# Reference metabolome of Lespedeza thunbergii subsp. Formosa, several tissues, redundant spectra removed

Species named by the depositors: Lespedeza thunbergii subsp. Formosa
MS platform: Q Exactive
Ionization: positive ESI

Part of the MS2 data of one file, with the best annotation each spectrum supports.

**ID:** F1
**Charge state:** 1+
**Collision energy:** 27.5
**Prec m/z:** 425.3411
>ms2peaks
mz 81.0704 intens 0.19 C6H9+
mz 93.0705 intens 0.14 C7H9+
mz 95.0859 intens 0.31 C7H11+
mz 107.0858 intens 0.19 C8H11+
mz 109.1014 intens 0.24 C8H13+
mz 113.0001 intens 0.17
mz 119.0855 intens 0.18 C9H11+
mz 133.1013 intens 0.15 C10H13+
mz 169.0262 intens 0.20
mz 425.3423 intens 1.00 C29H45O2+ (precursor)
//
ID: The ion is C29H45O2+. (p = 0.90)

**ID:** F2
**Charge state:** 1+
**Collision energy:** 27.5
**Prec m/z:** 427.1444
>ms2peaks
mz 57.0343 intens 0.18 C3H5O+
mz 69.0342 intens 0.36 C4H5O+
mz 73.0291 intens 0.42 C3H5O2+
mz 85.0290 intens 0.51 C4H5O2+
mz 97.0289 intens 1.00 C5H5O2+
mz 115.0392 intens 0.62 C5H7O3+
mz 127.0390 intens 0.15 C6H7O3+
mz 133.0495 intens 0.12 C5H9O4+
mz 145.0491 intens 0.12 C6H9O4+
mz 229.0698 intens 0.08
//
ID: The ion is C16H27O13+. (p = 0.98)

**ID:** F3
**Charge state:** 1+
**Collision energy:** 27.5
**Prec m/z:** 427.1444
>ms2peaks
mz 57.0344 intens 0.17 C3H5O+
mz 69.0343 intens 0.38 C4H5O+
mz 73.0291 intens 0.39 C3H5O2+
mz 81.0341 intens 0.09 C5H5O+
mz 85.0290 intens 0.48 C4H5O2+
mz 97.0288 intens 1.00 C5H5O2+
mz 115.0393 intens 0.46 C5H7O3+
mz 127.0392 intens 0.09 C6H7O3+
mz 133.0499 intens 0.11 C5H9O4+
mz 145.0495 intens 0.08 C6H9O4+
//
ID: The ion is C16H27O13+. (p = 0.98)

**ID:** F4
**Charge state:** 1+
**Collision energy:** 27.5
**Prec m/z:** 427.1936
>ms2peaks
mz 81.0702 intens 0.02
mz 95.0857 intens 0.02
mz 185.0420 intens 0.04
mz 265.1410 intens 1.00 C13H22NaO4+ (C6H10O5 lost)
mz 266.1446 intens 0.04
mz 427.1937 intens 0.56 C19H32NaO9+ (precursor)
//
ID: Likely formula C19H32O9 ([M+Na]+, ion C19H32NaO9+). (p = 0.97)

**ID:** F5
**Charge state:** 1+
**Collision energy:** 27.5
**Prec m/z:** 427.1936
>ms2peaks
mz 185.0419 intens 0.04 C6H10NaO5+
mz 265.1411 intens 1.00 C13H22NaO4+ (C6H10O5 lost)
mz 266.1445 intens 0.03
mz 427.1938 intens 0.84 C19H32NaO9+ (precursor)
//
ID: Likely formula C19H32O9 ([M+Na]+, ion C19H32NaO9+). (p = 0.96)

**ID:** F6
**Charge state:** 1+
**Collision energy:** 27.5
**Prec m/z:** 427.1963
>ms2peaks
mz 83.0498 intens 0.10 C5H7O+
mz 85.0290 intens 0.05 C4H5O2+
mz 107.0859 intens 0.07 C8H11+
mz 135.0804 intens 0.24 C9H11O+
mz 163.0753 intens 0.08 C10H11O2+
mz 187.1118 intens 0.08 C13H15O+
mz 219.1379 intens 0.06 C14H19O2+
mz 265.1433 intens 1.00 C15H21O4+ (C6H10O5 lost)
mz 265.1775 intens 0.05
mz 427.1905 intens 0.06
//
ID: Likely formula C21H30O9 ([M+H]+, ion C21H31O9+). (p = 0.95)

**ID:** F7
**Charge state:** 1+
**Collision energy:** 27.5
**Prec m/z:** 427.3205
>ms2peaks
mz 69.0706 intens 0.09 C5H9+
mz 95.0859 intens 0.13 C7H11+
mz 107.0858 intens 0.13 C8H11+
mz 187.1117 intens 0.17 C13H15O+
mz 243.1742 intens 0.13 C17H23O+ (C11H20O2 lost)
mz 311.2368 intens 0.08 C22H31O+ (C6H12O2 lost)
mz 339.2678 intens 0.12 C24H35O+ (C4H8O2 lost)
mz 340.2757 intens 0.17 C24H36O+•
mz 381.3148 intens 0.55 C27H41O+ (CH2O2 lost)
mz 427.3203 intens 1.00 C28H43O3+ (precursor)
//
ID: The ion is C28H43O3+. (p = 0.99)

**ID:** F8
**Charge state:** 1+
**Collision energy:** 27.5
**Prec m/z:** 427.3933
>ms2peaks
mz 81.0706 intens 0.56 C6H9+
mz 95.0860 intens 1.00 C7H11+
mz 107.0858 intens 0.26 C8H11+
mz 109.1016 intens 0.77 C8H13+
mz 121.1016 intens 0.31 C9H13+
mz 123.1170 intens 0.30 C9H15+
mz 135.1168 intens 0.23 C10H15+
mz 137.1325 intens 0.45 C10H17+
mz 409.3837 intens 0.22 C30H49+ (H2O lost)
mz 427.3977 intens 0.24 C30H51O+ (precursor)
//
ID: Likely formula C30H50O ([M+H]+, ion C30H51O+). Likely class: Prenol lipids. (p = 0.95).
Candidates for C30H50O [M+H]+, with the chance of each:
  0.48 Friedelin, CC1C(=O)CCC2C1(C)CCC1C2(C)CCC2(C)C3CC(C)(C)CCC3(C)CCC12C
  0.08 Germanicol, CC1(C)C=C2C3CCC4C5(C)CCC(O)C(C)(C)C5CCC4(C)C3(C)CCC2(C)CC1
  0.05 CC1C(=O)CCC2C1(C)CCC1(C)C3(C)CCC4(C)CCC(C)(C)CC4C3CCC21C
  0.03 CC1CC(C)(C)CC2C1CCC1(C)C3CCC4(C)C(C)C(=O)CCC4C3(C)CCC21C
  0.36 other

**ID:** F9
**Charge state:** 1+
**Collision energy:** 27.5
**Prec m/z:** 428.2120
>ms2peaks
mz 57.0343 intens 0.34 C3H5O+
mz 69.0342 intens 0.42 C4H5O+
mz 73.0291 intens 0.63 C3H5O2+
mz 85.0290 intens 1.00 C4H5O2+
mz 97.0288 intens 0.57 C5H5O2+
mz 99.0808 intens 0.31 C6H11O+
mz 115.0392 intens 0.46 C5H7O3+
mz 127.0390 intens 0.38 C6H7O3+
mz 145.0494 intens 0.46 C6H9O4+
mz 410.0941 intens 0.21
//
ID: The ion is C17H34NO11+. (p = 0.99)

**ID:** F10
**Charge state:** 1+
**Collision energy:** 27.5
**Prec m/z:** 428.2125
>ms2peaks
mz 57.0344 intens 0.36 C3H5O+
mz 69.0343 intens 0.43 C4H5O+
mz 73.0292 intens 0.69 C3H5O2+
mz 85.0290 intens 1.00 C4H5O2+
mz 97.0289 intens 0.60 C5H5O2+
mz 99.0809 intens 0.36 C6H11O+
mz 115.0393 intens 0.43 C5H7O3+
mz 127.0390 intens 0.26 C6H7O3+
mz 145.0498 intens 0.42 C6H9O4+
mz 163.0601 intens 0.21 C6H11O5+
//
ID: Likely formula C17H30O11 ([M+NH4]+, ion C17H34NO11+). (p = 0.97)

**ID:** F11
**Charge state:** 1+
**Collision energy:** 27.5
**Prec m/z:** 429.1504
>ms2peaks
mz 85.0290 intens 0.41 C4H5O2+
mz 88.0398 intens 0.42 C3H6NO2+
mz 110.0603 intens 1.00 C6H8NO+
mz 158.0448 intens 0.30 C6H8NO4+
mz 162.0550 intens 0.62 C9H8NO2+
mz 190.0496 intens 0.52 C10H8NO3+
mz 208.0603 intens 0.24 C10H10NO4+
mz 249.0870 intens 0.20 C12H13N2O4+ (C6H12O6 lost)
mz 267.0974 intens 0.60 C12H15N2O5+ (C6H10O5 lost)
mz 429.1505 intens 0.18 C18H25N2O10+ (precursor)
//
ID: Likely formula C18H24N2O10 ([M+H]+, ion C18H25N2O10+). (p = 1.00)

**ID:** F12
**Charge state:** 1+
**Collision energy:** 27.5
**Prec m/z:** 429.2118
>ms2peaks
mz 67.0550 intens 0.38 C5H7+
mz 81.0341 intens 0.87 C5H5O+
mz 81.0705 intens 1.00 C6H9+
mz 105.0703 intens 0.50 C8H9+
mz 109.0287 intens 0.49 C6H5O2+
mz 119.0858 intens 0.38 C9H11+
mz 127.0391 intens 0.38 C6H7O3+
mz 147.1168 intens 0.93 C11H15+
mz 165.1274 intens 0.47 C11H17O+
mz 429.2108 intens 0.79 C21H33O9+ (precursor)
//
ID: Best ion formula, uncertain: C21H33O9+. (p = 0.70)

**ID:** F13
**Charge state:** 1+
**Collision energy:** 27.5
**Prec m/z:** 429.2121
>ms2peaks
mz 67.0551 intens 0.34 C5H7+
mz 81.0342 intens 1.00 C5H5O+
mz 81.0706 intens 0.89 C6H9+
mz 105.0703 intens 0.49 C8H9+
mz 109.0288 intens 0.50 C6H5O2+
mz 119.0858 intens 0.34 C9H11+
mz 147.1169 intens 0.84 C11H15+
mz 165.1276 intens 0.49 C11H17O+
mz 267.1592 intens 0.51 C15H23O4+ (C6H10O5 lost)
mz 429.2121 intens 0.40 C21H33O9+ (precursor)
//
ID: Best ion formula, uncertain: C21H33O9+. (p = 0.70)

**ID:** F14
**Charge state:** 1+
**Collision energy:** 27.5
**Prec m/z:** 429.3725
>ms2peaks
mz 57.0708 intens 0.15 C4H9+
mz 71.0863 intens 0.10 C5H11+
mz 137.0961 intens 0.08 C9H13O+
mz 149.0961 intens 0.14 C10H13O+
mz 163.1118 intens 0.19 C11H15O+
mz 165.0911 intens 1.00 C10H13O2+
mz 177.0912 intens 0.10 C11H13O2+
mz 191.1068 intens 0.11 C12H15O2+
mz 205.1223 intens 0.11 C13H17O2+
mz 429.3726 intens 0.68 C29H49O2+ (precursor)
//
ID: The ion is C29H49O2+. Likely class: Prenol lipids. (p = 0.99).
Candidates, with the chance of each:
  0.12 Cc1c(C)c2c(c(C)c1O)C=CC(C)(CCCC(C)CCCC(C)CCCC(C)C)O2 as [M+H]+
  0.09 Tocopherylquinone, CC1=C(C)C(=O)C(CCC(C)(O)CCCC(C)CCCC(C)CCCC(C)C)=C(C)C1=O as [M+H-H2O]+
  0.04 Cc1c(C)c2c(c(C)c1O)CCC(C)(CCCC(C)CCCC(C)CCCC(C)(C)O)O2 as [M+H-H2O]+
  0.03 13-hydroxy-alpha-tocopherol, Cc1c(C)c2c(c(C)c1O)CCC(C)(CCCC(C)CCCC(C)CCCC(C)CO)O2 as [M+H-H2O]+
  0.72 other

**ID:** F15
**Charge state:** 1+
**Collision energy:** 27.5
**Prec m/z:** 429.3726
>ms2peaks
mz 57.0707 intens 0.19 C4H9+
mz 71.0863 intens 0.12 C5H11+
mz 137.0961 intens 0.15 C9H13O+
mz 149.0962 intens 0.17 C10H13O+
mz 163.1118 intens 0.19 C11H15O+
mz 165.0911 intens 1.00 C10H13O2+
mz 177.0910 intens 0.12 C11H13O2+
mz 191.1067 intens 0.10 C12H15O2+
mz 205.1224 intens 0.09 C13H17O2+
mz 429.3727 intens 0.39 C29H49O2+ (precursor)
//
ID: The ion is C29H49O2+. (p = 0.98)

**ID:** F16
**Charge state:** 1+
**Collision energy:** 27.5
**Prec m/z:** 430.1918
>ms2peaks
mz 57.0344 intens 0.49 C3H5O+
mz 69.0343 intens 0.47 C4H5O+
mz 73.0292 intens 0.98 C3H5O2+
mz 85.0290 intens 0.72 C4H5O2+
mz 97.0289 intens 0.58 C5H5O2+
mz 115.0394 intens 0.35 C5H7O3+
mz 118.0866 intens 0.29 C5H12NO2+
mz 127.0392 intens 0.19 C6H7O3+
mz 136.0970 intens 1.00 C5H14NO3+
mz 298.1496 intens 0.44 C11H24NO8+ (C5H8O4 lost)
//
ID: Likely formula C16H31NO12 ([M+H]+, ion C16H32NO12+). (p = 0.91)

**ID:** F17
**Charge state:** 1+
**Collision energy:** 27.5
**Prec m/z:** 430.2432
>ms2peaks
mz 95.0860 intens 0.30 C7H11+
mz 108.0811 intens 0.26 C7H10N+
mz 110.0604 intens 0.14 C6H8NO+
mz 119.0858 intens 0.17 C9H11+
mz 121.1014 intens 0.20 C9H13+
mz 123.0806 intens 0.14 C8H11O+
mz 176.1071 intens 0.17 C11H14NO+
mz 207.1380 intens 0.51 C13H19O2+
mz 232.1697 intens 0.21 C15H22NO+ (C6H14O7 lost)
mz 250.1801 intens 1.00 C15H24NO2+ (C6H12O6 lost)
//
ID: The ion is C21H36NO8+. (p = 0.90)

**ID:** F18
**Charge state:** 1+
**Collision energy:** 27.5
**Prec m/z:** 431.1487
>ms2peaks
mz 95.0859 intens 0.02 C7H11+
mz 329.0810 intens 0.03 C21H13O4+ (C5H10O2 lost)
mz 334.0471 intens 0.02 C19H10O6+•
mz 361.0699 intens 0.02 C21H13O6+ (C5H10 lost)
mz 375.0856 intens 0.07 C22H15O6+ (C4H8 lost)
mz 387.0876 intens 0.02 C23H15O6+ (C3H8 lost)
mz 389.1023 intens 0.02 C23H17O6+ (C3H6 lost)
mz 390.1100 intens 0.03 C23H18O6+•
mz 401.1014 intens 0.03 C24H17O6+ (C2H6 lost)
mz 431.1488 intens 1.00 C26H23O6+ (precursor)
//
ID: Likely formula C26H22O6 ([M+H]+, ion C26H23O6+). (p = 0.91)

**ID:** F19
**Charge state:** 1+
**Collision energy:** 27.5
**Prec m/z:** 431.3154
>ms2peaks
mz 81.0705 intens 0.66 C6H9+
mz 93.0705 intens 0.67 C7H9+
mz 95.0859 intens 1.00 C7H11+
mz 107.0858 intens 0.73 C8H11+
mz 109.1014 intens 0.61 C8H13+
mz 119.0858 intens 0.67 C9H11+
mz 121.1013 intens 0.79 C9H13+
mz 367.2997 intens 0.90 C26H39O+ (CH2O2 + H2O lost)
mz 385.3102 intens 0.80
mz 413.3065 intens 0.80 C27H41O3+ (H2O lost)
//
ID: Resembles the [M+H-H2O]+ spectrum of Deoxycholic acid (CC(CCC(=O)O)C1CCC2C3CCC4CC(O)CCC4(C)C3CC(O)C12C, m/z 375.2894); the precursor differs by +C3H4O. That gives C27H43O4+. Treat the relationship as a lead only.

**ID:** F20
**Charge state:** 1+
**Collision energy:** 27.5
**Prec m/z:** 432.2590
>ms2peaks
mz 85.0290 intens 0.22 C4H5O2+
mz 95.0861 intens 0.26 C7H11+
mz 107.0859 intens 0.21 C8H11+
mz 109.1015 intens 0.22 C8H13+
mz 133.1011 intens 0.20 C10H13+
mz 234.1851 intens 0.55 C15H24NO+ (C6H14O7 lost)
mz 252.1957 intens 0.74 C15H26NO2+ (C6H12O6 lost)
mz 271.0600 intens 0.39
mz 414.2481 intens 0.53 C21H36NO7+ (H2O lost)
mz 432.2593 intens 1.00 C21H38NO8+ (precursor)
//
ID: The ion is C21H38NO8+. (p = 0.98)

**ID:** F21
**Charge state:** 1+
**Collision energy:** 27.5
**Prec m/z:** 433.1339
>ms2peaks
mz 69.0343 intens 0.02
mz 81.0342 intens 0.03
mz 85.0290 intens 0.07 C4H5O2+
mz 97.0289 intens 0.04 C5H5O2+
mz 99.0444 intens 0.04
mz 103.0394 intens 0.04 C4H7O3+
mz 109.0288 intens 0.02
mz 127.0391 intens 1.00 C6H7O3+
mz 145.0495 intens 0.04 C6H9O4+
mz 271.0598 intens 0.11 C15H11O5+ (C3H14O7 lost)
//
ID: Likely formula C18H24O12 ([M+H]+, ion C18H25O12+). Likely class: Saccharolipids. (p = 0.97).
Candidates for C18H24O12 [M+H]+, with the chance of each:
  0.30 Licoagroside B, Cc1occc(=O)c1OC1OC(COC(=O)CC(C)(O)CC(=O)O)C(O)C(O)C1O
  0.70 other

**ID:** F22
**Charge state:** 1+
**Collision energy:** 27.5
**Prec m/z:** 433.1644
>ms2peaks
mz 259.0760 intens 0.12 C18H11O2+ (C8H14O4 lost)
mz 287.0701 intens 0.22 C19H11O3+ (C7H14O3 lost)
mz 315.0649 intens 0.14 C20H11O4+ (C6H14O2 lost)
mz 333.0755 intens 0.29 C20H13O5+ (C6H12O lost)
mz 349.1077 intens 0.10 C21H17O5+ (C5H8O lost)
mz 374.1146 intens 1.00 C23H18O5+•
mz 391.1172 intens 0.38 C23H19O6+ (C3H6 lost)
mz 392.1231 intens 0.09
mz 415.1543 intens 0.15 C26H23O5+ (H2O lost)
mz 433.1650 intens 0.16 C26H25O6+ (precursor)
//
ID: The ion is best explained as C26H25O6+.

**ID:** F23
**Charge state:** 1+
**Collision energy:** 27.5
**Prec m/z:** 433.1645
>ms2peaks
mz 289.0855 intens 0.17 C19H13O3+ (C7H12O3 lost)
mz 317.0806 intens 0.12 C20H13O4+ (C6H12O2 lost)
mz 331.0962 intens 0.15 C21H15O4+ (C5H10O2 lost)
mz 335.0913 intens 0.51 C20H15O5+ (C6H10O lost)
mz 363.0855 intens 0.20 C21H15O6+ (C5H10 lost)
mz 364.1303 intens 0.30 C22H20O5+•
mz 374.1147 intens 0.39 C23H18O5+•
mz 392.1245 intens 0.22 C23H20O6+•
mz 397.1432 intens 0.36 C26H21O4+ (2 H2O lost)
mz 433.1647 intens 1.00 C26H25O6+ (precursor)
//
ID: Best ion formula, uncertain: C26H25O6+. (p = 0.80)

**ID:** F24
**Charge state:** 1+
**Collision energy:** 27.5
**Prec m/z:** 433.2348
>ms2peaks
mz 67.0550 intens 0.45 C5H7+
mz 79.0549 intens 0.26 C6H7+
mz 81.0705 intens 0.57 C6H9+
mz 93.0704 intens 0.29 C7H9+
mz 95.0860 intens 0.42 C7H11+
mz 98.9846 intens 0.62 H4O4P+
mz 107.0860 intens 0.29 C8H11+
mz 109.1015 intens 0.23 C8H13+
mz 261.2213 intens 0.50 C18H29O+ (C3H9O6P lost)
mz 335.2578 intens 1.00 C21H35O3+ (H3PO4 lost)
//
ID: Likely formula C21H37O7P ([M+H]+, ion C21H38O7P+). Likely class: Glycerophospholipids. (p = 0.92)

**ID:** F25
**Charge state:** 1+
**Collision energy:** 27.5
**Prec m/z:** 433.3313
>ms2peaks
mz 95.0860 intens 0.52 C7H11+
mz 107.0859 intens 0.59 C8H11+
mz 119.0859 intens 0.46 C9H11+
mz 121.1014 intens 0.34 C9H13+
mz 133.1013 intens 0.35 C10H13+
mz 135.1170 intens 0.45 C10H15+
mz 147.1169 intens 0.36 C11H15+
mz 189.1638 intens 0.69 C14H21+
mz 207.1742 intens 0.50 C14H23O+
mz 397.3102 intens 1.00 C27H41O2+ (2 H2O lost)
//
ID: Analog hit: Deoxycholic acid | CC(CCC(=O)O)C1CCC2C3CCC4CC(O)CCC4(C)C3CC(O)C12C | [M+H-H2O]+ | delta +58.0419 | +C3H6O. Ion formula C27H45O4+. The link is tentative.

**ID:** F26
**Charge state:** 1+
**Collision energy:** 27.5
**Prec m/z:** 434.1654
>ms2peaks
mz 57.0343 intens 0.49 C3H5O+
mz 69.0342 intens 0.51 C4H5O+
mz 73.0291 intens 0.98 C3H5O2+
mz 85.0290 intens 1.00 C4H5O2+
mz 97.0288 intens 0.76 C5H5O2+
mz 115.0392 intens 0.66 C5H7O3+
mz 127.0391 intens 0.35 C6H7O3+
mz 145.0494 intens 0.45 C6H9O4+
mz 163.0603 intens 0.20 C6H11O5+
mz 272.0916 intens 0.55 C15H14NO4+ (C3H14O7 lost)
//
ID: The ion is C18H28NO11+. Likely class: Organooxygen compounds. (p = 1.00)

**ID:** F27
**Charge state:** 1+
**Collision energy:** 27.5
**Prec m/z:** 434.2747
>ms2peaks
mz 71.0499 intens 0.39 C4H7O+
mz 81.0705 intens 0.40 C6H9+
mz 95.0860 intens 0.36 C7H11+
mz 105.0702 intens 0.39 C8H9+
mz 107.0859 intens 0.36 C8H11+
mz 133.1012 intens 0.95 C10H13+
mz 143.1066 intens 0.50 C8H15O2+
mz 167.1431 intens 0.88 C11H19O+
mz 219.1742 intens 1.00 C15H23O+
mz 288.0578 intens 0.32
//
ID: Likely formula C21H36O8 ([M+NH4]+, ion C21H40NO8+). (p = 0.98)

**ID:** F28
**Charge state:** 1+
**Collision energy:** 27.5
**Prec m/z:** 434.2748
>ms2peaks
mz 81.0705 intens 0.55 C6H9+
mz 93.0704 intens 0.56 C7H9+
mz 95.0860 intens 0.53 C7H11+
mz 105.0701 intens 0.48 C8H9+
mz 107.0859 intens 0.32 C8H11+
mz 133.1012 intens 0.71 C10H13+
mz 167.0704 intens 0.39 C9H11O3+
mz 181.0492 intens 0.51 C9H9O4+
mz 219.1740 intens 1.00 C15H23O+
mz 237.1848 intens 0.49 C15H25O2+ (C6H15NO6 lost)
//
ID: Likely formula C21H36O8 ([M+NH4]+, ion C21H40NO8+). (p = 0.96)

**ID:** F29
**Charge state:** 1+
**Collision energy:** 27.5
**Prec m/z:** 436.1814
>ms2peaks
mz 79.0548 intens 0.02
mz 81.0580 intens 0.02
mz 81.0706 intens 0.02
mz 85.0290 intens 0.04
mz 96.0813 intens 0.13 C6H10N+
mz 97.0290 intens 0.02
mz 124.0759 intens 1.00 C7H10NO+
mz 177.0910 intens 0.04
mz 304.1387 intens 0.02
//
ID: Best ion formula, uncertain: C18H30NO11+. (p = 0.89)

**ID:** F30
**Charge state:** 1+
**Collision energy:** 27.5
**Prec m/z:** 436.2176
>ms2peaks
mz 81.0341 intens 0.24 C5H5O+
mz 85.0290 intens 0.72 C4H5O2+
mz 87.0083 intens 0.25 C3H3O3+
mz 91.0547 intens 0.24 C7H7+
mz 93.0704 intens 0.88 C7H9+
mz 97.0288 intens 0.38 C5H5O2+
mz 107.0860 intens 1.00 C8H11+
mz 127.0392 intens 0.47 C6H7O3+
mz 135.1169 intens 0.88 C10H15+
mz 274.0798 intens 0.28
//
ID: Likely formula C19H30O10 ([M+NH4]+, ion C19H34NO10+). (p = 0.97).
Candidates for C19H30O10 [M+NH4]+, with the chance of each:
  0.11 CC(C)C1=CC(OC2OC(COC(=O)CC(=O)O)C(O)C(O)C2O)C(C)(O)CC1
  0.04 CC(C)C1=C(OC2OC(COC(=O)CC(=O)O)C(O)C(O)C2O)CC(C)(O)CC1
  0.85 other
